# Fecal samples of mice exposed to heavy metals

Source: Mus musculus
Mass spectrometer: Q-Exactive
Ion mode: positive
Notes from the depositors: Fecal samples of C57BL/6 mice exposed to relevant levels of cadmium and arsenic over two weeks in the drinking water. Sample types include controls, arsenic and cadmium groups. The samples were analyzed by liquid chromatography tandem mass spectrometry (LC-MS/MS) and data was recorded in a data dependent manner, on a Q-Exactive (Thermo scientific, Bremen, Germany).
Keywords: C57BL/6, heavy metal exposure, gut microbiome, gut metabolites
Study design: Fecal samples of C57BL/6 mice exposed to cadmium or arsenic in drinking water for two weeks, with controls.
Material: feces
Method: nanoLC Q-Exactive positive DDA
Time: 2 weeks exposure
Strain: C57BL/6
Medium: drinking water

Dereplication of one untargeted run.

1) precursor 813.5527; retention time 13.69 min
135.1171 2
145.1014 2
147.1169 2
157.1014 3
159.1171 3
211.1486 2
293.2268 2
307.2421 4 C23H31+
317.2271 5 C24H29+
325.2527 3
335.2373 31 C24H31O+
341.2479 4 C23H33O2+
343.2635 15 C23H35O2+
351.2323 2
353.2476 100 C24H33O2+
354.2510 4
369.2426 3
371.2581 52 C24H35O3+
372.2620 2
387.2533 4
389.2688 39 C24H37O4+
407.2796 7 C24H39O5+
-> Ion formula C48H77O10+; adduct and structure open. Likely class: Steroids and steroid derivatives.

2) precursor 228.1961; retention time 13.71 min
67.0551 26 C5H7+
69.0708 31 C5H9+
81.0707 41 C6H9+
83.0863 52 C6H11+
93.0705 19 C7H9+
95.0862 100 C7H11+
97.0656 20 C6H9O+
97.1019 42 C7H13+
107.0861 15 C8H11+
109.1018 81 C8H13+
111.0808 16 C7H11O+
119.0860 25 C9H11+
121.1017 17 C9H13+
123.0809 20 C8H11O+
123.1173 16 C9H15+
133.1015 31 C10H13+
135.1171 17 C10H15+
147.1171 24 C11H15+
151.1485 20 C11H19+
175.1486 94 C13H19+
193.1596 39 C13H21O+
211.1702 16 C13H23O2+
-> Ion formula C13H26NO2+; adduct and structure open. Likely class: Fatty Acyls.

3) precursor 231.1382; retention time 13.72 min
57.0709 34 C4H9+
67.0551 9 C5H7+
69.0708 10 C5H9+
91.0548 11 C7H7+
93.0706 10 C7H9+
95.0862 13 C7H11+
105.0706 13 C8H9+
107.0862 11 C8H11+
109.1017 23 C8H13+
127.1122 100 C8H15O+
128.1438 16
131.0858 12 C10H11+
143.0857 10 C11H11+
145.1016 10 C11H13+
149.1329 13 C11H17+
159.1173 16 C12H15+
167.1435 13
185.1329 16 C14H17+
195.1384 15
213.1281 9 C15H17O+
213.1492 17
231.1384 52 C15H19O2+ precursor
-> Ion formula C15H19O2+; adduct and structure open.

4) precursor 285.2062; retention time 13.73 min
69.0708 34 C5H9+
81.0706 28 C6H9+
95.0862 38 C7H11+
97.0656 45 C6H9O+
99.0447 45 C5H7O2+
99.0811 61 C6H11O+
101.0603 66 C5H9O2+
107.0860 62 C8H11+
109.0653 37 C7H9O+
109.1017 57 C8H13+
113.0603 41 C6H9O2+
119.0858 31 C9H11+
121.1016 47 C9H13+
123.0809 100 C8H11O+
125.0966 51 C8H13O+
127.0758 47 C7H11O2+
133.1018 28 C10H13+
163.1120 26
181.1228 65 C11H17O2+
227.1281 60 C12H19O4+
231.1750 33 C16H23O+
249.1856 51 C16H25O2+
-> Ion formula C16H29O4+; adduct and structure open.

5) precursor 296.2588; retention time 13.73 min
57.0709 54 C4H9+
67.0551 48 C5H7+
69.0708 23 C5H9+
81.0707 93 C6H9+
83.0863 32 C6H11+
93.0706 27 C7H9+
95.0862 100 C7H11+
97.1018 21 C7H13+
107.0862 34 C8H11+
109.1018 76 C8H13+
119.0862 20 C9H11+
121.1017 56 C9H13+
123.1174 30 C9H15+
127.1122 79 C8H15O+
135.1172 57 C10H15+
147.1173 18 C11H15+
149.1330 32 C11H17+
161.1331 21 C12H17+
233.2268 33 C17H29+
243.2116 21 C18H27+
261.2220 34 C18H29O+
279.2326 49 C18H31O2+
-> Ion formula C18H34NO2+; adduct and structure open.

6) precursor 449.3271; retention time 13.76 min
81.0706 17 C6H9+
95.0862 24 C7H11+
97.1018 18 C7H13+
109.1017 13 C8H13+
121.1017 14 C9H13+
129.0704 24 C10H9+
145.1016 18 C11H13+
157.1016 16 C12H13+
159.1173 16 C12H15+
169.1016 20 C13H13+
197.1333 17 C15H17+
209.1333 33 C16H17+
211.1487 100 C16H19+
251.1800 16
252.1878 29
253.1957 64
269.1908 17
270.1985 48 C19H26O+•
271.2061 38 C19H27O+
377.2844 14 C27H37O+
395.2957 77 C27H39O2+
413.3067 33 C27H41O3+
-> Ion formula C27H45O5+; adduct and structure open. Likely class: Steroids and steroid derivatives.
Chance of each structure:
CC(CCCC(C)C1C(O)CC2C3C(O)CC4CC(O)CCC4(C)C3CC(O)C21C)C(=O)O as [M+H-H2O]+: 0.15
7beta,12alpha-Dihydroxy-3-oxo-5beta-cholestan-26-oic acid, CC(CCCC(C)C1CCC2C3C(O)CC4CC(=O)CCC4(C)C3CC(O)C12C)C(=O)O as [M+H]+: 0.07
none of these: 0.78

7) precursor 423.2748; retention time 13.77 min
81.0707 15 C6H9+
93.0706 24 C7H9+
95.0862 31 C7H11+
105.0706 12 C8H9+
107.0861 15 C8H11+
109.1018 13 C8H13+
121.1016 11 C9H13+
133.1016 11 C10H13+
135.1173 13 C10H15+
145.1016 20 C11H13+
147.1171 15 C11H15+
159.1172 15 C12H15+
195.1387 10 C12H19O2+
199.1489 13 C15H19+
305.2268 13 C23H29+
323.2381 33 C23H31O+
333.2224 15 C24H29O+
341.2484 63 C23H33O2+
351.2327 42 C24H31O2+
353.2484 13
369.2436 21 C24H33O3+
405.2647 100 C24H37O5+
-> Likely formula C24H38O6 ([M+H]+, ion C24H39O6+).

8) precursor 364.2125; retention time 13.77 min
81.0704 7 C6H9+
93.0706 5 C7H9+
95.0860 6 C7H11+
109.1016 5 C8H13+
123.1173 4 C9H15+
126.0225 13
136.0761 6 C8H10NO+
151.0757 7 C9H11O2+
151.1122 5 C10H15O+
154.0863 5 C8H12NO2+
166.0866 64 C9H12NO2+
196.0977 7 C10H14NO3+
208.0974 100 C11H14NO3+
220.0971 5 C12H14NO3+
248.1286 25 C14H18NO3+
251.0467 4
252.0508 5
276.1955 9 C17H26NO2+
286.1808 5 C18H24NO2+
304.1915 19 C18H26NO3+
318.2073 11 C19H28NO3+
346.2032 13 C20H28NO4+
-> Likely formula C20H29NO5 ([M+H]+, ion C20H30NO5+).

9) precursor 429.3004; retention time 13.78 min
81.0707 28
95.0862 49
101.0603 28
109.1017 35 C8H13+
121.1016 38 C9H13+
133.1015 29 C10H13+
135.1171 40 C10H15+
145.1015 31 C11H13+
147.1171 41 C11H15+
159.1172 62 C12H15+
161.1328 54 C12H17+
173.1329 39 C13H17+
175.1486 28 C13H19+
185.1330 30 C14H17+
187.1487 34 C14H19+
199.1485 28 C15H19+
213.1643 28 C16H21+
253.1957 47 C19H25+
281.2270 72 C21H29+
365.2845 33
393.2796 35 C27H37O2+
411.2902 100 C27H39O3+
-> Level 3: related to the [M+H-2H2O]+ ion of Varanic acid, CC(CCC(O)C(C)C(=O)O)C1CCC2C3C(O)CC4CC(O)CCC4(C)C3CC(O)C12C, with -H2 (-2.0157 Da). (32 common, 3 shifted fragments) That gives C27H41O4+. The formula is firmer than the structure.

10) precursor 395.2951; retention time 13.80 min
81.0707 23 C6H9+
93.0706 17 C7H9+
95.0863 26 C7H11+
107.0861 15 C8H11+
109.1018 18 C8H13+
119.0860 15 C9H11+
121.1015 15 C9H13+
123.0810 15 C8H11O+
129.0703 31 C10H9+
131.0860 13 C10H11+
133.1017 14 C10H13+
143.0857 13 C11H11+
145.1013 17 C11H13+
157.1017 14 C12H13+
169.1014 18 C13H13+
197.1331 15 C15H17+
209.1336 38 C16H17+
211.1489 100 C16H19+
253.1953 14 C19H25+
295.2057 16 C21H27O+
313.2169 19 C21H29O2+
395.2956 36 C27H39O2+ precursor
-> Ion formula C27H39O2+; adduct and structure open.

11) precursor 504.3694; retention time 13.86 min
95.0862 59 C7H11+
109.1018 70 C8H13+
119.0861 49 C9H11+
121.1016 52 C9H13+
133.1014 48 C10H13+
135.1173 54 C10H15+
147.1171 47 C11H15+
149.0966 75 C10H13O+
159.1172 61 C12H15+
161.1329 64 C12H17+
173.1330 77 C13H17+
175.1485 53 C13H19+
187.1486 100 C14H19+
199.1488 55 C15H19+
201.1645 55 C15H21+
205.1592 47 C14H21O+
207.1750 56 C14H23O+
217.1592 75 C15H21O+
233.1542 57 C15H21O2+
405.3163 62 C29H41O+
423.3282 49 C29H43O2+
441.3384 87 C29H45O3+
-> Ion formula C30H50NO5+; adduct and structure open.

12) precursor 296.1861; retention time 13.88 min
67.0552 9 C5H7+
71.0864 29 C5H11+
81.0707 11 C6H9+
83.0863 6 C6H11+
93.0705 6 C7H9+
95.0862 11 C7H11+
99.0811 40 C6H11O+
107.0859 7 C8H11+
109.1016 10 C8H13+
121.1017 7 C9H13+
123.0809 13 C8H11O+
135.1172 7 C10H15+
143.1068 6 C8H15O2+
149.1331 5 C11H17+
151.1123 5 C10H15O+
162.0917 22 C10H12NO+
180.1024 88 C10H14NO2+
198.1134 6 C10H16NO3+
277.2165 9
278.1759 100 C16H24NO3+
278.2196 9
296.1881 10 C16H26NO4+ precursor
-> Likely formula C16H25NO4 ([M+H]+, ion C16H26NO4+).

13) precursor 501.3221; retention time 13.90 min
81.0706 19 C6H9+
95.0499 26 C6H7O+
95.0862 38 C7H11+
107.0861 24 C8H11+
109.1017 22 C8H13+
119.0859 24 C9H11+
121.1016 33 C9H13+
133.1013 19 C10H13+
135.1171 20 C10H15+
145.1014 25 C11H13+
147.1173 22 C11H15+
157.1015 21 C12H13+
159.1171 34 C12H15+
161.1328 31 C12H17+
163.1483 20 C12H19+
173.1330 34 C13H17+
175.1487 19 C13H19+
177.1643 100 C13H21+
185.1332 19 C14H17+
187.1488 37 C14H19+
205.1590 31 C14H21O+
465.3032 20 C30H41O4+
-> Ion formula C30H45O6+; adduct and structure open.

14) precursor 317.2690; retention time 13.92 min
67.0551 33 C5H7+
69.0708 56 C5H9+
71.0500 24 C4H7O+
81.0707 64 C6H9+
83.0862 28 C6H11+
85.1020 62 C6H13+
93.0705 44 C7H9+
95.0863 100 C7H11+
97.0655 35 C6H9O+
107.0863 47 C8H11+
109.0656 22 C7H9O+
109.1017 61 C8H13+
113.0967 94 C7H13O+
119.0862 24 C9H11+
121.1017 36 C9H13+
123.1174 21 C9H15+
133.1017 26 C10H13+
135.1173 59 C10H15+
141.1272 21 C9H17O+
147.1173 21 C11H15+
165.1280 21 C11H17O+
299.2000 27
-> Likely formula C18H36O4 ([M+H]+, ion C18H37O4+).
Chance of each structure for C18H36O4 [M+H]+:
9,10-Dihydroxystearic acid, CCCCCCCCC(O)C(O)CCCCCCCC(=O)O: 0.06
11,12-dihydroxyoctadecanoic acid, CCCCCCC(O)C(O)CCCCCCCCCC(=O)O: 0.06
none of these: 0.88

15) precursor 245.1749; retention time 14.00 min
57.0707 17 C4H9+
81.0704 34 C6H9+
83.0862 28 C6H11+
93.0705 15 C7H9+
95.0862 31 C7H11+
97.1017 29 C7H13+
101.0603 16 C5H9O2+
107.0860 33 C8H11+
109.1017 15 C8H13+
111.0809 18 C7H11O+
115.0394 24
121.1017 24 C9H13+
125.0965 19 C8H13O+
145.1013 34
157.1015 19
163.1483 100 C12H19+
173.1329 52 C13H17+
181.1592 52 C12H21O+
185.1332 44
199.1487 16
227.1436 16
245.1750 52 C13H25O4+ precursor
-> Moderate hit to Brassylic acid, O=C(O)CCCCCCCCCCCC(=O)O; C13H24O4 as [M+H]+. The formula is firmer than the structure. Lipid shorthand: FA 13:1;O2. The spectrum does not place double bonds or branches.

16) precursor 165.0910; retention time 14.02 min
81.0705 1
91.0547 4
95.0861 3
105.0704 2
109.1016 4
119.0861 22 C9H11+
120.0811 3
121.1021 2
123.0445 3
123.0809 6 C8H11O+
129.0705 1
132.0576 1
137.0600 3
137.0965 2
147.0445 3
147.0808 100 C10H11O+
148.0840 5
165.0915 79 C10H13O2+ precursor
-> Ion formula C10H13O2+; adduct and structure open.

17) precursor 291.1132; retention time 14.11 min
81.0705 5 C6H9+
93.0706 4 C7H9+
95.0864 6
107.0861 4
109.1019 4
119.0860 3
121.1016 3
123.0809 3
125.0962 3
131.0858 3
133.1015 3
145.1015 3
163.1123 3
165.0914 5
174.0556 3
177.0906 6
232.1004 4
245.1077 100 C17H13N2+
246.1108 6
273.1031 16 C18H13N2O+
273.1857 11
291.1135 57 C18H15N2O2+ precursor
-> Likely formula C18H14N2O2 ([M+H]+, ion C18H15N2O2+).

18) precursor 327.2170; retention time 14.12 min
79.0550 28 C6H7+
81.0706 32 C6H9+
89.0604 25
93.0705 31 C7H9+
95.0861 30 C7H11+
97.0654 25 C6H9O+
97.1018 37 C7H13+
98.9848 39
107.0862 43 C8H11+
109.0653 49 C7H9O+
109.1016 28 C8H13+
111.0810 95 C7H11O+
112.0844 42
119.0860 29 C9H11+
121.1016 100 C9H13+
123.0809 54 C8H11O+
125.0965 76 C8H13O+
137.0964 24 C9H13O+
165.0914 23 C10H13O2+
189.1129 37 C9H17O4+
273.1857 54 C18H25O2+
291.1957 42 C18H27O3+
-> Likely formula C18H30O5 ([M+H]+, ion C18H31O5+).

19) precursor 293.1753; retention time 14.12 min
81.0707 7 C6H9+
95.0863 6 C7H11+
107.0860 4
109.1017 4
119.0859 3
123.0810 3
133.1018 3
137.0601 61 C8H9O2+
139.1121 3
149.0600 6 C9H9O2+
151.1118 6 C10H15O+
161.0964 3
163.0757 23 C10H11O2+
175.0757 3
177.0915 100 C11H13O2+
189.0915 16 C12H13O2+
191.1072 9 C12H15O2+
201.0918 6
247.1697 7 C16H23O2+
257.1542 26 C17H21O2+
275.1648 8 C17H23O3+
275.2014 7
-> Likely formula C17H24O4 ([M+H]+, ion C17H25O4+).
Chance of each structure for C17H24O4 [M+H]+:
Cc1cc(O)cc2c1OC(C)(CCCC(C)C(=O)O)CC2: 0.22
Cc1cc(O)cc2c1OC(C)(CCC=C(CO)CO)CC2: 0.09
none of these: 0.69

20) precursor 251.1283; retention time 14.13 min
59.0501 4
81.0707 5 C6H9+
93.0704 4 C7H9+
95.0862 7 C7H11+
107.0863 5 C8H11+
109.1016 4 C8H13+
121.1017 4 C9H13+
123.0807 4 C8H11O+
133.1015 4 C10H13+
135.0807 5
135.1172 4 C10H15+
159.1173 5 C12H15+
161.1329 12 C12H17+
177.0915 3
177.1278 4 C12H17O+
187.1123 13 C13H15O+
187.1480 3
189.1278 8 C13H17O+
205.1229 100 C13H17O2+
205.1576 10
233.1178 29 C14H17O3+
233.1525 5
-> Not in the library, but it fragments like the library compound (CC(C(=O)O)=C1CCC2(C)CCC(O)C(C)C2C1=O) offset by -16.0313 = -CH4. 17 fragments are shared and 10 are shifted. So [M+H]+ of C14H18O4. The link is tentative.

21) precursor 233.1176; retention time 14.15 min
95.0861 8 C7H11+
105.0705 7 C8H9+
107.0862 16 C8H11+
109.1017 18 C8H13+
119.0858 9 C9H11+
123.0811 7 C8H11O+
133.1014 7 C10H13+
135.0809 12 C9H11O+
145.1015 8 C11H13+
149.0966 6 C10H13O+
159.1173 16 C12H15+
161.1328 23 C12H17+
175.1130 7 C12H15O+
177.0913 21 C11H13O2+
177.1280 9 C12H17O+
187.1124 34 C13H15O+
187.1486 20
189.1280 15 C13H17O+
205.1229 100 C13H17O2+
205.1584 11
215.1436 18
233.1179 48 C14H17O3+ precursor
-> Ion formula C14H17O3+; adduct and structure open.

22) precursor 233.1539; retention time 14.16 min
81.0707 13 C6H9+
93.0706 11 C7H9+
95.0862 16 C7H11+
105.0704 11 C8H9+
107.0861 27 C8H11+
109.1018 35 C8H13+
119.0860 16 C9H11+
123.0810 15 C8H11O+
133.1013 13 C10H13+
135.0811 20 C9H11O+
145.1015 19 C11H13+
159.1173 22 C12H15+
161.1328 26 C12H17+
177.0916 42 C11H13O2+
187.1126 38 C13H15O+
187.1487 31 C14H19+
189.1279 15 C13H17O+
197.1333 12 C15H17+
205.1230 100 C13H17O2+
205.1589 22 C14H21O+
215.1441 38 C15H19O+
233.1540 100 C15H21O2+ precursor
-> Ion formula C15H21O2+; adduct and structure open.

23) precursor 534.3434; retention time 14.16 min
111.0810 27 C7H11O+
173.1332 43 C13H17+
175.1488 100 C13H19+
177.1638 16 C13H21+
187.1490 33 C14H19+
191.1436 23 C13H19O+
193.1593 25 C13H21O+
203.1801 16 C15H23+
205.1592 16 C14H21O+
215.1436 33 C15H19O+
219.1390 28 C14H19O2+
221.1540 38 C14H21O2+
233.1544 41 C15H21O2+
237.1485 22 C14H21O3+
389.2844 19 C28H37O+
391.3011 16 C28H39O+
407.2960 73 C28H39O2+
409.3115 27 C28H41O2+
425.3067 61 C28H41O3+
435.2914 73 C29H39O3+
453.3019 79 C29H41O4+
471.3119 37 C29H43O5+
-> Likely formula C30H44O7 ([M+NH4]+, ion C30H48NO7+).

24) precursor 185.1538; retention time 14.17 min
55.0552 14 C4H7+
69.0708 38 C5H9+
81.0706 24 C6H9+
83.0863 32 C6H11+
85.0656 18 C5H9O+
93.0705 15 C7H9+
95.0863 14 C7H11+
97.0654 16 C6H9O+
107.0862 32 C8H11+
109.1017 35 C8H13+
111.0811 14 C7H11O+
114.9567 12
116.9726 12
117.9803 32
121.1016 33 C9H13+
123.1175 37 C9H15+
127.1122 100 C8H15O+
139.1122 20 C9H15O+
149.1328 32 C11H17+
167.1073 14
167.1441 16 C11H19O+
185.1542 16 C11H21O2+ precursor
-> Likely formula C11H20O2 ([M+H]+, ion C11H21O2+).

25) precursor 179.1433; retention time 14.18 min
57.0709 19 C4H9+
59.0502 29 C3H7O+
67.0551 11 C5H7+
81.0706 30 C6H9+
91.0548 15 C7H7+
93.0707 18 C7H9+
95.0862 33 C7H11+
105.0703 26 C8H9+
107.0861 15 C8H11+
109.1016 11 C8H13+
119.0860 63 C9H11+
121.0654 6 C8H9O+
121.1017 25 C9H13+
123.0810 10 C8H11O+
133.1017 36 C10H13+
135.1170 23 C10H15+
137.0600 6
137.0963 14 C9H13O+
152.1069 9
161.0965 28
161.1331 71 C12H17+
179.1436 100 C12H19O+ precursor
-> Ion formula C12H19O+; adduct and structure open.
